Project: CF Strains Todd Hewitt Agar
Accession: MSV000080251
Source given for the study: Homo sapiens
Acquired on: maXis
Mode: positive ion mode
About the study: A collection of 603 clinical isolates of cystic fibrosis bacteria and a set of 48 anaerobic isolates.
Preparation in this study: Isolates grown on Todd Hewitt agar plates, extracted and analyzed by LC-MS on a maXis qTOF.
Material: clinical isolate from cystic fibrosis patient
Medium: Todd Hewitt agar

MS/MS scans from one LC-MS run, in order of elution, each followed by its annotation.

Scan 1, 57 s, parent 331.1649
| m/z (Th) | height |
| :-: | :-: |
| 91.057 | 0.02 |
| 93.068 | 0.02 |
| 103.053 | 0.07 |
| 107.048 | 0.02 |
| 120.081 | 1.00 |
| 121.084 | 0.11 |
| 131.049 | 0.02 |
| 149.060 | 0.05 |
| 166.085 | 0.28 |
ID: Ion formula C18H23N2O4+; adduct and structure open. Likely class: Carboxylic acids and derivatives.
Ranked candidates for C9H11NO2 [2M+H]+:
- Phenylalanine, NC(Cc1ccccc1)C(=O)O, p=30%
- not listed, p=70%
Annotated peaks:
- 166.085 C9H12NO2+
- 149.060 C9H9O2+
- 120.081 C8H10N+
- 103.053 C8H7+

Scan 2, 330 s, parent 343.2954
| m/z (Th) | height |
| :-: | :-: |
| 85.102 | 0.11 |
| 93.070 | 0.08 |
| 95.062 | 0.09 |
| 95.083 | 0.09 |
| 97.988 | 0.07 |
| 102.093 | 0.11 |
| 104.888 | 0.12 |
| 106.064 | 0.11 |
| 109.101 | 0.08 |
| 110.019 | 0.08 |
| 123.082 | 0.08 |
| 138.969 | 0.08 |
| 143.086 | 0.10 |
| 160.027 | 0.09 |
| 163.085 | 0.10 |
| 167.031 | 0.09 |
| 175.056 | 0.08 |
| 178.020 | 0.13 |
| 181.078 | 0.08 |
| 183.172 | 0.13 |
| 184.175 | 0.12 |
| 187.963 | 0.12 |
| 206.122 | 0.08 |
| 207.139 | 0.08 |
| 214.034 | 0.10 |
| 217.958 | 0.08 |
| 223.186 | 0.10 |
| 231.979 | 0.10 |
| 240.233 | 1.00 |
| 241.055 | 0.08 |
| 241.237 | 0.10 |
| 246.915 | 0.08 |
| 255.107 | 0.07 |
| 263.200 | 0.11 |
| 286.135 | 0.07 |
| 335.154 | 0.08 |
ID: Ion formula C19H39N2O3+; adduct and structure open.
Annotated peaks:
- 240.233 C15H30NO+
- 143.086 C11H11+
- 109.101 C8H13+
- 106.064 C7H8N+
- 93.070 C7H9+
- 85.102 C6H13+

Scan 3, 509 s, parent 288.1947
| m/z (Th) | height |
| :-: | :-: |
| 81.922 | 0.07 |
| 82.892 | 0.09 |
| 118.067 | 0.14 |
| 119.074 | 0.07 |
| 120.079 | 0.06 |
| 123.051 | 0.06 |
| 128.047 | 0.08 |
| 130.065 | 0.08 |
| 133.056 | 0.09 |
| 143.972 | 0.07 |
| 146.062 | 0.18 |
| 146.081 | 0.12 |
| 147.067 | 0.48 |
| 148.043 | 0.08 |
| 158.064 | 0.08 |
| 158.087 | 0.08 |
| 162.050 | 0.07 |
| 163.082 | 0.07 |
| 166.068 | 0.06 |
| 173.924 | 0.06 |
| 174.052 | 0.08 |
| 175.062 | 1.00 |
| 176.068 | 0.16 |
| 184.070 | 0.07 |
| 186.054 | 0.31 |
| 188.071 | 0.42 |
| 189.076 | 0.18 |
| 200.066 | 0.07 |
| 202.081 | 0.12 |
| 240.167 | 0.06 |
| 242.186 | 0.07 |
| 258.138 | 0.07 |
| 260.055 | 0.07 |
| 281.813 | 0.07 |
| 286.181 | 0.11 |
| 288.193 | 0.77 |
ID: Ion formula C18H26NO2+; adduct and structure open. Likely class: Quinolines and derivatives.
Annotated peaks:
- 288.193 C18H26NO2+ precursor
- 188.071 C11H10NO2+
- 130.065 C9H8N+

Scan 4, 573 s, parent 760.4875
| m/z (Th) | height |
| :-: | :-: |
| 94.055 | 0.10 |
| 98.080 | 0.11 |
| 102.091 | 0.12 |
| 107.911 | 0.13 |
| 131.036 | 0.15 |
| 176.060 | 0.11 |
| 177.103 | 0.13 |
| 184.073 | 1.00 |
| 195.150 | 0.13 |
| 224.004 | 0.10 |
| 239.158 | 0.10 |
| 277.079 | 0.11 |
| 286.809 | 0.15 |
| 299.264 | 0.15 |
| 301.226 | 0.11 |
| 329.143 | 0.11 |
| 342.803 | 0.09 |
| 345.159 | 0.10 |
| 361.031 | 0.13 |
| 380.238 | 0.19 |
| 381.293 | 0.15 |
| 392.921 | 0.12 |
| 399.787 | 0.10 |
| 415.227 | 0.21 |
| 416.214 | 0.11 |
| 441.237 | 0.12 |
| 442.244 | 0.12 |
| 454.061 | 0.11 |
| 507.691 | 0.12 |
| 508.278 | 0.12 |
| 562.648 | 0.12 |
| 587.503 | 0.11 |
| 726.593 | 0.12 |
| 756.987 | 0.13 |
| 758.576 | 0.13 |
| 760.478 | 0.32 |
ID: Formula only (level 4): ion C43H71NO8P+; adduct uncertain.
Annotated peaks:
- 587.503 C38H67O4+
- 508.278 C27H43NO6P+
- 441.237 C23H38O6P+
- 415.227 C28H31O3+
- 380.238 C28H30N+
- 345.159 C20H26O3P+
- 184.073 C5H15NO4P+
- 102.091 C5H12NO+

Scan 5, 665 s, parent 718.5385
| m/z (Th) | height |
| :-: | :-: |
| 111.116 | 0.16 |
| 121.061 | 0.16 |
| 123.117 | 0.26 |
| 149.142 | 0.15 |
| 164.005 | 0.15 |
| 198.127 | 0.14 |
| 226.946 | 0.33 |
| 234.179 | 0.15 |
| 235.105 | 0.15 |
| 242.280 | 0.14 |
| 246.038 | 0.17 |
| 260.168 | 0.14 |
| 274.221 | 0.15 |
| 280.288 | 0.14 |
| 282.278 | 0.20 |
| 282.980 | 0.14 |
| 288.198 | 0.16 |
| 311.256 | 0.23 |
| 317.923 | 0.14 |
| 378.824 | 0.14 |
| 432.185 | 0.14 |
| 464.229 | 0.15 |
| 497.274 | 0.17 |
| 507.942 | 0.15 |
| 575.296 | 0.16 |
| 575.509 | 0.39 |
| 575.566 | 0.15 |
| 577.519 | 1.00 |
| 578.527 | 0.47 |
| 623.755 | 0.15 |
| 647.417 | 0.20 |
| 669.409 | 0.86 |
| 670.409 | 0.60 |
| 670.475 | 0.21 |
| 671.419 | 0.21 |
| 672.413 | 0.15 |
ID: [M+H]+ of PE 34:1, C39H76NO8P (rule-based lipid annotation).
Annotated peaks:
- 670.475 C37H69NO7P+ (C2H8O lost)
- 578.527 C33H73NO4P+
- 577.519 C37H69O4+
- 311.256 C19H35O3+
- 282.278 C18H36NO+
- 198.127 C14H16N+
- 123.117 C9H15+
- 111.116 C8H15+

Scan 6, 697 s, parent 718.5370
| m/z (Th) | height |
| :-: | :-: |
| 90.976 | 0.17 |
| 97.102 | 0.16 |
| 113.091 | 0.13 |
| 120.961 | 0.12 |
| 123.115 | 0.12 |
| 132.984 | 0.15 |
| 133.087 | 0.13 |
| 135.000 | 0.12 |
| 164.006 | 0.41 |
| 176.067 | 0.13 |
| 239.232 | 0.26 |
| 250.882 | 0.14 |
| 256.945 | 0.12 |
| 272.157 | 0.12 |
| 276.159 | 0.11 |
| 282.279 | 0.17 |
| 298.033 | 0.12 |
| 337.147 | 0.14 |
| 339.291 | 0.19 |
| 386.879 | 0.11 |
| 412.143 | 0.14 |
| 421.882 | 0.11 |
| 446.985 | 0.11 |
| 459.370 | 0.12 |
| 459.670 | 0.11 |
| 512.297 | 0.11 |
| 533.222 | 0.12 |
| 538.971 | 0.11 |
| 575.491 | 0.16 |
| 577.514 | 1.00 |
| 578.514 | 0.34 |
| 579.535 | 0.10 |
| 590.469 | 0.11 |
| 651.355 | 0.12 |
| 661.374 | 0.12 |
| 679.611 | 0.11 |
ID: [M+H]+ of PE 34:1, C39H76NO8P (rule-based lipid annotation). Sum composition; the individual chains are not resolved.
Annotated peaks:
- 590.469 C36H65NO3P+
- 579.535 C37H71O4+
- 578.514 C36H68NO4+
- 577.514 C37H69O4+
- 282.279 C18H36NO+
- 276.159 C16H22NO3+
- 123.115 C9H15+
- 97.102 C7H13+
